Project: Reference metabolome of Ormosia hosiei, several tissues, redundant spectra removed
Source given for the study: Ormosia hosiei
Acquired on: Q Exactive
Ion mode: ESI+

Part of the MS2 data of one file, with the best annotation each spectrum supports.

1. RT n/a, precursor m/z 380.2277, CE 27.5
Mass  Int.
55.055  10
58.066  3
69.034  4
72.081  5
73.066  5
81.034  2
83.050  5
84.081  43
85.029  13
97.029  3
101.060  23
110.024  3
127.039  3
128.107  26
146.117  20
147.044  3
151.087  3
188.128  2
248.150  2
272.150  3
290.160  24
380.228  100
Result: Composition C17H34NO8+; not identified further. (p = 0.93).
Peak formulas, by exact mass: 380.228 precursor; 290.160 C13H24NO6+ (loss of C4H10O2); 248.150 C11H22NO5+ (loss of C6H12O3); 188.128 C9H18NO3+ (loss of C8H16O5); 147.044 C9H7O2+; 146.117 C7H16NO2+; 128.107 C7H14NO+; 127.039 C6H7O3+; 110.024 C5H4NO2+; 101.060 C5H9O2+; 97.029 C5H5O2+; 85.029 C4H5O2+; 84.081 C5H10N+; 83.050 C5H7O+; 81.034 C5H5O+; 73.066 C4H9O+; 72.081 C4H10N+; 69.034 C4H5O+; 58.066 C3H8N+; 55.055 C4H7+

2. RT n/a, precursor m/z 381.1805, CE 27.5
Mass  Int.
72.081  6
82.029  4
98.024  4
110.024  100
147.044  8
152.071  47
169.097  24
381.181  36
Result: C22H25N2O4+; most likely C22H24N2O4 as [M+H]+. No structure assigned. (p = 0.82).
Peak formulas, by exact mass: 381.181 precursor; 169.097 C8H13N2O2+; 152.071 C8H10NO2+; 147.044 C9H7O2+; 110.024 C5H4NO2+; 82.029 C4H4NO+; 72.081 C4H10N+

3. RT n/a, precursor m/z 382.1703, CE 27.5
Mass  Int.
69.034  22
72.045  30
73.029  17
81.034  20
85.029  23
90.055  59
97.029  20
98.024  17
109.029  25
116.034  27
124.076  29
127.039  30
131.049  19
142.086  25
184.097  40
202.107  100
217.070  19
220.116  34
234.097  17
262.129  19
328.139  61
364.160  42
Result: Composition C15H28NO10+; not identified further. (p = 1.00).
Peak formulas, by exact mass: 364.160 C15H26NO9+ (loss of H2O); 328.139 C15H22NO7+ (loss of 3 H2O); 262.129 C11H20NO6+ (loss of C4H8O4); 234.097 C9H16NO6+ (loss of C6H12O4); 217.070 C9H13O6+ (loss of C6H15NO4); 202.107 C9H16NO4+ (loss of C6H12O6); 184.097 C9H14NO3+ (loss of C6H14O7); 142.086 C7H12NO2+; 131.049 C9H7O+; 127.039 C6H7O3+; 124.076 C7H10NO+; 116.034 C4H6NO3+; 109.029 C6H5O2+; 98.024 C4H4NO2+; 97.029 C5H5O2+; 90.055 C3H8NO2+; 85.029 C4H5O2+; 81.034 C5H5O+; 73.029 C3H5O2+; 72.045 C3H6NO+; 69.034 C4H5O+

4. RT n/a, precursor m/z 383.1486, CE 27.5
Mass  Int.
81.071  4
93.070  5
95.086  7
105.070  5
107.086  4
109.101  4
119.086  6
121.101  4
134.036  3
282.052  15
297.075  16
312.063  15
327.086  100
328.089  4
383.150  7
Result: Composition C22H23O6+; not identified further. (p = 0.95).
Peak formulas, by exact mass: 383.150 precursor; 327.086 C18H15O6+ (loss of C4H8); 312.063 C17H12O6+•; 297.075 C17H13O5+ (loss of C5H10O); 282.052 C16H10O5+•; 121.101 C9H13+; 119.086 C9H11+; 109.101 C8H13+; 105.070 C8H9+; 95.086 C7H11+; 93.070 C7H9+; 81.071 C6H9+

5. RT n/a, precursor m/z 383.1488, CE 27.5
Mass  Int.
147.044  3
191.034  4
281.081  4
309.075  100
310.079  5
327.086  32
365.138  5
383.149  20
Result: Composition C22H23O6+; not identified further. Likely class: Isoflavonoids. (p = 0.96).
Peak formulas, by exact mass: 383.149 precursor; 365.138 C22H21O5+ (loss of H2O); 327.086 C18H15O6+ (loss of C4H8); 309.075 C18H13O5+ (loss of C4H10O)

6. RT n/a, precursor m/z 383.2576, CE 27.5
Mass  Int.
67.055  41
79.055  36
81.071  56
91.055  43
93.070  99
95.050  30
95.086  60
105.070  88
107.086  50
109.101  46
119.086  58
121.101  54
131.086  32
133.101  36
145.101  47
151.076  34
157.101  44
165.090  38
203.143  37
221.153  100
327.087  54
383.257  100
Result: Composition C25H35O3+; not identified further. (p = 1.00).
Peak formulas, by exact mass: 383.257 precursor; 221.153 C14H21O2+ (loss of C11H14O); 203.143 C14H19O+ (loss of C11H16O2); 165.090 C10H13O2+; 157.101 C12H13+; 151.076 C9H11O2+; 145.101 C11H13+; 133.101 C10H13+; 131.086 C10H11+; 121.101 C9H13+; 119.086 C9H11+; 109.101 C8H13+; 107.086 C8H11+; 105.070 C8H9+; 95.086 C7H11+; 95.050 C6H7O+; 93.070 C7H9+; 91.055 C7H7+; 81.071 C6H9+; 79.055 C6H7+; 67.055 C5H7+

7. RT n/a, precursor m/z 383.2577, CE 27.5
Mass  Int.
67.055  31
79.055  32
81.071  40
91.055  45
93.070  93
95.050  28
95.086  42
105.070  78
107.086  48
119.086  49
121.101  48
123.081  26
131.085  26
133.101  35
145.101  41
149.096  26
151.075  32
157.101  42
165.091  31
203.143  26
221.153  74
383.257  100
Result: C25H35O3+; most likely C25H34O3 as [M+H]+. No structure assigned. Likely class: Prenol lipids. (p = 0.74).
Peak formulas, by exact mass: 383.257 precursor; 221.153 C14H21O2+ (loss of C11H14O); 203.143 C14H19O+ (loss of C11H16O2); 165.091 C10H13O2+; 157.101 C12H13+; 151.075 C9H11O2+; 149.096 C10H13O+; 145.101 C11H13+; 133.101 C10H13+; 131.085 C10H11+; 123.081 C8H11O+; 121.101 C9H13+; 119.086 C9H11+; 107.086 C8H11+; 105.070 C8H9+; 95.086 C7H11+; 95.050 C6H7O+; 93.070 C7H9+; 91.055 C7H7+; 81.071 C6H9+; 79.055 C6H7+; 67.055 C5H7+
Candidates for C25H34O3 [M+H]+, with the chance of each: 5,6-epoxy-3-hydroxy-5,6-dihydro-12'-apo-beta-caroten-12'-al, CC(C=O)=CC=CC=C(C)C=CC=C(C)C=CC12OC1(C)CC(O)CC2(C)C: 0.25; CC(C=O)=CC=CC=C(C)C=CC=C(C)C=C=C1C(C)(C)CC(O)CC1(C)O: 0.04; CC(C=CC=C(C)C=CC1=C(C)C(=O)C(O)CC1(C)C)=CC=CC=C(C)CO (in silico): 0.03; something else: 0.68

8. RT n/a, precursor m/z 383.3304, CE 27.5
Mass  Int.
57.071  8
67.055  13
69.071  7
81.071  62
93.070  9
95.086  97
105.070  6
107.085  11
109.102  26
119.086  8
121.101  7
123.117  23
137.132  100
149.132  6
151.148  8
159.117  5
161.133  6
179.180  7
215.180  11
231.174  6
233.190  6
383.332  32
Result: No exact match. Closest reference: Betulinic Acid, C=C(C)C1CCC2(C(=O)O)CCC3(C)C(CCC4C5(C)CCC(O)C(C)(C)C5CCC43C)C12 ([M+H-H2O]+ 439.3571), shifted by -56.0262 (-C3H4O). That gives C27H43O+. The scaffold is a hypothesis.
Peak formulas, by exact mass: 383.332 precursor; 231.174 C16H23O+ (loss of C11H20); 215.180 C16H23+ (loss of C11H20O); 179.180 C13H23+; 161.133 C12H17+; 159.117 C12H15+; 151.148 C11H19+; 149.132 C11H17+; 137.132 C10H17+; 123.117 C9H15+; 121.101 C9H13+; 119.086 C9H11+; 109.102 C8H13+; 107.085 C8H11+; 105.070 C8H9+; 95.086 C7H11+; 93.070 C7H9+; 81.071 C6H9+; 69.071 C5H9+; 67.055 C5H7+; 57.071 C4H9+

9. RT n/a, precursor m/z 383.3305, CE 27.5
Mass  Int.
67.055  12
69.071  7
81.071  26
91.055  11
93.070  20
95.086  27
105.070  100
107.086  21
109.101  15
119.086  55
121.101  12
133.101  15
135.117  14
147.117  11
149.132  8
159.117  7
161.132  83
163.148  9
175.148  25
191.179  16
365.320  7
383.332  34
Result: Composition C27H43O+; not identified further. Likely class: Steroids and steroid derivatives. (p = 1.00).
Peak formulas, by exact mass: 383.332 precursor; 365.320 C27H41+ (loss of H2O); 191.179 C14H23+ (loss of C13H20O); 175.148 C13H19+; 163.148 C12H19+; 161.132 C12H17+; 159.117 C12H15+; 149.132 C11H17+; 147.117 C11H15+; 135.117 C10H15+; 133.101 C10H13+; 121.101 C9H13+; 119.086 C9H11+; 109.101 C8H13+; 107.086 C8H11+; 105.070 C8H9+; 95.086 C7H11+; 93.070 C7H9+; 91.055 C7H7+; 81.071 C6H9+; 69.071 C5H9+; 67.055 C5H7+

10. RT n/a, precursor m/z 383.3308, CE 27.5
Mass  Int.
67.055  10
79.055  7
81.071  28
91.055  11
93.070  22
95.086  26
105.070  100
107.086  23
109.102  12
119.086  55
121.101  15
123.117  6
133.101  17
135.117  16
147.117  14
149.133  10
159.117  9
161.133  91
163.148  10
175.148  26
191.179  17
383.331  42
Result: Composition C27H43O+; not identified further. Likely class: Steroids and steroid derivatives. (p = 1.00).
Peak formulas, by exact mass: 383.331 precursor; 191.179 C14H23+ (loss of C13H20O); 175.148 C13H19+; 163.148 C12H19+; 161.133 C12H17+; 159.117 C12H15+; 149.133 C11H17+; 147.117 C11H15+; 135.117 C10H15+; 133.101 C10H13+; 123.117 C9H15+; 121.101 C9H13+; 119.086 C9H11+; 109.102 C8H13+; 107.086 C8H11+; 105.070 C8H9+; 95.086 C7H11+; 93.070 C7H9+; 91.055 C7H7+; 81.071 C6H9+; 79.055 C6H7+; 67.055 C5H7+

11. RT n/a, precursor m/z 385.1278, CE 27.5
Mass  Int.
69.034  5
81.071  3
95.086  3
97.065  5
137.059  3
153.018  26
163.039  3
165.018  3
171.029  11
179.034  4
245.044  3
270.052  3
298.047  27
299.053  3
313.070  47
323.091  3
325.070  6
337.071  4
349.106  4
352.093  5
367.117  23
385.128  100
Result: C21H21O7+; most likely C21H20O7 as [M+H]+. No structure assigned. (p = 0.89).
Peak formulas, by exact mass: 385.128 precursor; 367.117 C21H19O6+ (loss of H2O); 352.093 C20H16O6+•; 349.106 C21H17O5+ (loss of 2 H2O); 337.071 C19H13O6+ (loss of C2H8O); 325.070 C18H13O6+ (loss of C3H8O); 323.091 C19H15O5+ (loss of C2H6O2); 313.070 C17H13O6+ (loss of C4H8O); 298.047 C16H10O6+•; 245.044 C13H9O5+ (loss of C8H12O2); 179.034 C9H7O4+; 171.029 C7H7O5+; 165.018 C8H5O4+; 163.039 C9H7O3+; 153.018 C7H5O4+; 137.059 C8H9O2+; 97.065 C6H9O+; 95.086 C7H11+; 81.071 C6H9+; 69.034 C4H5O+

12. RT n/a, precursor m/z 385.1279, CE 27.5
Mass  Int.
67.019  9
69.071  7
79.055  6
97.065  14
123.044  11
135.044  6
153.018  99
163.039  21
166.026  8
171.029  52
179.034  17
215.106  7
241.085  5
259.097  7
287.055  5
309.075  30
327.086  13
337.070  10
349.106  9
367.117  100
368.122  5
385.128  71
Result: Composition C21H21O7+; not identified further. (p = 1.00).
Peak formulas, by exact mass: 385.128 precursor; 367.117 C21H19O6+ (loss of H2O); 349.106 C21H17O5+ (loss of 2 H2O); 337.070 C19H13O6+ (loss of C2H8O); 327.086 C18H15O6+ (loss of C3H6O); 309.075 C18H13O5+ (loss of C3H8O2); 287.055 C15H11O6+ (loss of C6H10O); 259.097 C15H15O4+ (loss of C6H6O3); 241.085 C15H13O3+ (loss of C6H8O4); 215.106 C14H15O2+ (loss of C7H6O5); 179.034 C9H7O4+; 171.029 C7H7O5+; 163.039 C9H7O3+; 153.018 C7H5O4+; 135.044 C8H7O2+; 123.044 C7H7O2+; 97.065 C6H9O+; 79.055 C6H7+; 69.071 C5H9+; 67.019 C4H3O+

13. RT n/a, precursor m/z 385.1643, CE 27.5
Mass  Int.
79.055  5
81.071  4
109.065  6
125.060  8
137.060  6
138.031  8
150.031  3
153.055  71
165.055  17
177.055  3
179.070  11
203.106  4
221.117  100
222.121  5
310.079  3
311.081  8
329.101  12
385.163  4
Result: Best ion formula, uncertain: C22H25O6+. (p = 0.82).
Peak formulas, by exact mass: 385.163 precursor; 221.117 C13H17O3+ (loss of C9H8O3); 179.070 C10H11O3+; 165.055 C9H9O3+; 153.055 C8H9O3+; 137.060 C8H9O2+; 125.060 C7H9O2+; 109.065 C7H9O+; 81.071 C6H9+; 79.055 C6H7+

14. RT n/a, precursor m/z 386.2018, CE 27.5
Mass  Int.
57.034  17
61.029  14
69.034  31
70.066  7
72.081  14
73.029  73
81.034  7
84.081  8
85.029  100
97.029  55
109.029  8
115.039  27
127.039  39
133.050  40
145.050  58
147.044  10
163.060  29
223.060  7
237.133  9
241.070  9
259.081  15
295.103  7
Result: C15H32NO10+; most likely C15H28O10 as [M+NH4]+. No structure assigned. (p = 0.98).
Peak formulas, by exact mass: 237.133 C10H21O6+ (loss of C5H11NO4); 163.060 C6H11O5+; 147.044 C9H7O2+; 145.050 C6H9O4+; 133.050 C5H9O4+; 127.039 C6H7O3+; 115.039 C5H7O3+; 109.029 C6H5O2+; 97.029 C5H5O2+; 85.029 C4H5O2+; 81.034 C5H5O+; 73.029 C3H5O2+; 69.034 C4H5O+; 61.029 C2H5O2+; 57.034 C3H5O+

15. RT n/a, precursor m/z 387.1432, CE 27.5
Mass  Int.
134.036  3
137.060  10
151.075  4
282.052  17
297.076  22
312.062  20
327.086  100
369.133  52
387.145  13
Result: C21H23O7+; most likely C21H22O7 as [M+H]+. No structure assigned. (p = 0.82).
Peak formulas, by exact mass: 387.145 precursor; 369.133 C21H21O6+ (loss of H2O); 327.086 C18H15O6+ (loss of C3H8O); 312.062 C17H12O6+•; 297.076 C17H13O5+ (loss of C4H10O2); 282.052 C16H10O5+•; 137.060 C8H9O2+

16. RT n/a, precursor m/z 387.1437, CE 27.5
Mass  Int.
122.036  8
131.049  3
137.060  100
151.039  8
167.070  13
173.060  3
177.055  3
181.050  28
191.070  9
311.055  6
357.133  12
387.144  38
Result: Composition C21H23O7+; not identified further. (p = 1.00).
Peak formulas, by exact mass: 387.144 precursor; 357.133 C20H21O6+ (loss of CH2O); 191.070 C11H11O3+ (loss of C10H12O4); 181.050 C9H9O4+; 167.070 C9H11O3+; 151.039 C8H7O3+; 137.060 C8H9O2+

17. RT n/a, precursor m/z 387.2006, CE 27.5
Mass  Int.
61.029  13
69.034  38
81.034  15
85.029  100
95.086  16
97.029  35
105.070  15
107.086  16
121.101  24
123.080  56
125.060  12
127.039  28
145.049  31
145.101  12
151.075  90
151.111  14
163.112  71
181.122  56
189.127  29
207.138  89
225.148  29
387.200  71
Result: Composition C19H31O8+; not identified further. (p = 0.98).
Peak formulas, by exact mass: 387.200 precursor; 225.148 C13H21O3+ (loss of C6H10O5); 207.138 C13H19O2+ (loss of C6H12O6); 189.127 C13H17O+ (loss of C6H14O7); 181.122 C11H17O2+; 163.112 C11H15O+; 151.111 C10H15O+; 151.075 C9H11O2+; 145.101 C11H13+; 145.049 C6H9O4+; 127.039 C6H7O3+; 125.060 C7H9O2+; 123.080 C8H11O+; 121.101 C9H13+; 107.086 C8H11+; 105.070 C8H9+; 97.029 C5H5O2+; 95.086 C7H11+; 85.029 C4H5O2+; 81.034 C5H5O+; 69.034 C4H5O+; 61.029 C2H5O2+

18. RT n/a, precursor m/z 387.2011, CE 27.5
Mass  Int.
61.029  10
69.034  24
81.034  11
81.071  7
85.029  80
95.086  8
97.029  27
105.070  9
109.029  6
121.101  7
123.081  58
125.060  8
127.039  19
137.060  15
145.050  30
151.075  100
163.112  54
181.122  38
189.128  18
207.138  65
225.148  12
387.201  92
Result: Composition C19H31O8+; not identified further. (p = 0.98).
Peak formulas, by exact mass: 387.201 precursor; 225.148 C13H21O3+ (loss of C6H10O5); 207.138 C13H19O2+ (loss of C6H12O6); 189.128 C13H17O+ (loss of C6H14O7); 181.122 C11H17O2+; 163.112 C11H15O+; 151.075 C9H11O2+; 145.050 C6H9O4+; 137.060 C8H9O2+; 127.039 C6H7O3+; 125.060 C7H9O2+; 123.081 C8H11O+; 121.101 C9H13+; 109.029 C6H5O2+; 105.070 C8H9+; 97.029 C5H5O2+; 95.086 C7H11+; 85.029 C4H5O2+; 81.071 C6H9+; 81.034 C5H5O+; 69.034 C4H5O+; 61.029 C2H5O2+

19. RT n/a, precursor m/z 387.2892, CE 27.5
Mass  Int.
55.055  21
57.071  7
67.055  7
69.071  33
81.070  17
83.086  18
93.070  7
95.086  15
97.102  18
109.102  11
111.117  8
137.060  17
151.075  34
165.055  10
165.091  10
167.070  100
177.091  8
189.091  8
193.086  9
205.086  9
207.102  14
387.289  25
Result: Composition C25H39O3+; not identified further. (p = 0.99).
Peak formulas, by exact mass: 387.289 precursor; 207.102 C12H15O3+ (loss of C13H24); 205.086 C12H13O3+ (loss of C13H26); 193.086 C11H13O3+ (loss of C14H26); 189.091 C12H13O2+ (loss of C13H26O); 177.091 C11H13O2+; 167.070 C9H11O3+; 165.091 C10H13O2+; 165.055 C9H9O3+; 151.075 C9H11O2+; 137.060 C8H9O2+; 111.117 C8H15+; 109.102 C8H13+; 97.102 C7H13+; 95.086 C7H11+; 93.070 C7H9+; 83.086 C6H11+; 81.070 C6H9+; 69.071 C5H9+; 67.055 C5H7+; 57.071 C4H9+; 55.055 C4H7+

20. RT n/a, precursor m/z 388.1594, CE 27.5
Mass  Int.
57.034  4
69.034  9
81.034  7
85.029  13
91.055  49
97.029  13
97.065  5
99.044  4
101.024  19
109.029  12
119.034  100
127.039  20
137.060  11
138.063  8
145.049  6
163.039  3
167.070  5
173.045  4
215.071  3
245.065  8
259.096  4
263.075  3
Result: C17H26NO9+; most likely C17H22O9 as [M+NH4]+. No structure assigned. Likely class: Organooxygen compounds. (p = 0.98).
Peak formulas, by exact mass: 245.065 C10H13O7+ (loss of C7H13NO2); 167.070 C9H11O3+; 145.049 C6H9O4+; 137.060 C8H9O2+; 127.039 C6H7O3+; 119.034 C4H7O4+; 109.029 C6H5O2+; 101.024 C4H5O3+; 99.044 C5H7O2+; 97.065 C6H9O+; 97.029 C5H5O2+; 91.055 C7H7+; 85.029 C4H5O2+; 81.034 C5H5O+; 69.034 C4H5O+; 57.034 C3H5O+
Candidates for C17H22O9 [M+NH4]+, with the chance of each: COC(=O)CC(=O)OCC1OC(OCc2ccccc2)C(O)C(O)C1O (in silico): 0.15; something else: 0.85

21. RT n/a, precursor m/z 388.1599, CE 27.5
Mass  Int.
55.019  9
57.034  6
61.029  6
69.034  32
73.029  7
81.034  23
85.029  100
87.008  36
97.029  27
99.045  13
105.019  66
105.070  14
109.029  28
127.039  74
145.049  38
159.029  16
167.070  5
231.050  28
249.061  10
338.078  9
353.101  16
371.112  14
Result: C17H26NO9+; most likely C17H22O9 as [M+NH4]+. No structure assigned. (p = 0.98).
Peak formulas, by exact mass: 249.061 C9H13O8+ (loss of C8H13NO); 231.050 C9H11O7+ (loss of C8H15NO2); 167.070 C9H11O3+; 159.029 C6H7O5+; 145.049 C6H9O4+; 127.039 C6H7O3+; 109.029 C6H5O2+; 105.070 C8H9+; 105.019 C3H5O4+; 99.045 C5H7O2+; 97.029 C5H5O2+; 87.008 C3H3O3+; 85.029 C4H5O2+; 81.034 C5H5O+; 73.029 C3H5O2+; 69.034 C4H5O+; 61.029 C2H5O2+; 57.034 C3H5O+; 55.019 C3H3O+
Candidates for C17H22O9 [M+NH4]+, with the chance of each: O=C(O)CC(=O)OCC1OC(OCCc2ccccc2)C(O)C(O)C1O (in silico): 0.15; something else: 0.85

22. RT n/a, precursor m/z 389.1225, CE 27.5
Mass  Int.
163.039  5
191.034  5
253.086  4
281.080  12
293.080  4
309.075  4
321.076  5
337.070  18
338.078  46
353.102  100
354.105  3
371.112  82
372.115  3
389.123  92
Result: C20H21O8+; most likely C20H20O8 as [M+H]+. No structure assigned. (p = 0.92).
Peak formulas, by exact mass: 389.123 precursor; 371.112 C20H19O7+ (loss of H2O); 353.102 C20H17O6+ (loss of 2 H2O); 338.078 C19H14O6+•; 337.070 C19H13O6+ (loss of CH8O2); 321.076 C19H13O5+ (loss of CH8O3); 281.080 C17H13O4+ (loss of C3H8O4); 191.034 C10H7O4+ (loss of C10H14O4); 163.039 C9H7O3+

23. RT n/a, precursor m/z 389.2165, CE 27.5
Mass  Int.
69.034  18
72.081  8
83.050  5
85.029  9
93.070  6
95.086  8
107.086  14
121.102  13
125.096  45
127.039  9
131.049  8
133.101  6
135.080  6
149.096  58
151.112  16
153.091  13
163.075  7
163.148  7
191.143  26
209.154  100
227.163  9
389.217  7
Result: C19H33O8+; most likely C19H32O8 as [M+H]+. No structure assigned. (p = 0.95).
Peak formulas, by exact mass: 389.217 precursor; 209.154 C13H21O2+ (loss of C6H12O6); 191.143 C13H19O+ (loss of C6H14O7); 163.148 C12H19+; 163.075 C10H11O2+; 153.091 C9H13O2+; 151.112 C10H15O+; 149.096 C10H13O+; 135.080 C9H11O+; 133.101 C10H13+; 131.049 C9H7O+; 127.039 C6H7O3+; 125.096 C8H13O+; 121.102 C9H13+; 107.086 C8H11+; 95.086 C7H11+; 93.070 C7H9+; 85.029 C4H5O2+; 83.050 C5H7O+; 69.034 C4H5O+

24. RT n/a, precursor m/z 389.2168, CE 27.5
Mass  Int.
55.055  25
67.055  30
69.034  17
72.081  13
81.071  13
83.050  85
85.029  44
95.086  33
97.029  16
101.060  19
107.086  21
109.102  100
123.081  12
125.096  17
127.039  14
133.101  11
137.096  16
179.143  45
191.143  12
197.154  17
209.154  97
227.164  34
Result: C19H33O8+; most likely C19H32O8 as [M+H]+. No structure assigned. (p = 0.94).
Peak formulas, by exact mass: 227.164 C13H23O3+ (loss of C6H10O5); 209.154 C13H21O2+ (loss of C6H12O6); 197.154 C12H21O2+ (loss of C7H12O6); 191.143 C13H19O+ (loss of C6H14O7); 179.143 C12H19O+; 137.096 C9H13O+; 133.101 C10H13+; 127.039 C6H7O3+; 125.096 C8H13O+; 123.081 C8H11O+; 109.102 C8H13+; 107.086 C8H11+; 101.060 C5H9O2+; 97.029 C5H5O2+; 95.086 C7H11+; 85.029 C4H5O2+; 83.050 C5H7O+; 81.071 C6H9+; 69.034 C4H5O+; 67.055 C5H7+; 55.055 C4H7+

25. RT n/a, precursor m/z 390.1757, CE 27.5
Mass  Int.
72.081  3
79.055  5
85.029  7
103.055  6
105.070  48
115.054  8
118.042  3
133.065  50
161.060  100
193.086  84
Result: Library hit: Syringin; C17H24O9; [M+NH4]+; COc1cc(C=CCO)cc(OC)c1OC1OC(CO)C(O)C(O)C1O. Regioisomers cannot be ruled out by MS2. Class: Organic oxygen compounds > Organooxygen compounds.
Peak formulas, by exact mass: 193.086 C11H13O3+ (loss of C6H15NO6); 161.060 C10H9O2+; 133.065 C9H9O+; 115.054 C9H7+; 105.070 C8H9+; 103.055 C8H7+; 85.029 C4H5O2+; 79.055 C6H7+
